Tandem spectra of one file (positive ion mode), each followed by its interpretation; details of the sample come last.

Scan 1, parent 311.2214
# major
67.055 [C5H7+] / 71.086 [C5H11+] / 81.070 [C6H9+] / 95.085 [C7H11+] / 99.081 [C6H11O+] / 109.101 [C8H13+] / 139.112 [C9H15O+ (loss of C9H16O3)] / 275.200 / 293.211 [C18H29O3+ (loss of H2O)] / 311.220 [C18H31O4+ precursor]
Annotation: Level 3: related to FA 18:3;O, with +O (+15.9949 Da). Likely C18H30O4, observed as [M+H]+. The scaffold is a hypothesis. Observed at 4.1 min.

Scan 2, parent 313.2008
# major
81.070 [C6H9+] / 93.070 [C7H9+] / 95.086 [C7H11+] / 107.086 [C8H11+] / 121.101 [C9H13+ (loss of C8H16O5)] / 163.075 [C10H11O2+ (loss of C7H18O3)] / 213.164 [C16H21+ (loss of CH8O5)] / 259.169 [C17H23O2+ (loss of 3 H2O)] / 277.180 [C17H25O3+ (loss of 2 H2O)] / 295.227
Annotation: Tentative composition C17H29O5+. Observed at 4.2 min.

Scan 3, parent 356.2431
# major
328.248 [C18H34NO4+ (loss of CO)] / 338.233 [C19H32NO4+ (loss of H2O)] / 356.243 [C19H34NO5+ precursor]
# moderate
81.070 [C6H9+] / 95.086 [C7H11+] / 109.101 [C8H13+] / 119.086 [C9H11+] / 133.102 [C10H13+] / 135.117 [C10H15+] / 184.134 [C10H18NO2+ (loss of C9H16O3)]
Annotation: Ion formula C19H34NO5+; adduct and structure open. Observed at 4.1 min.
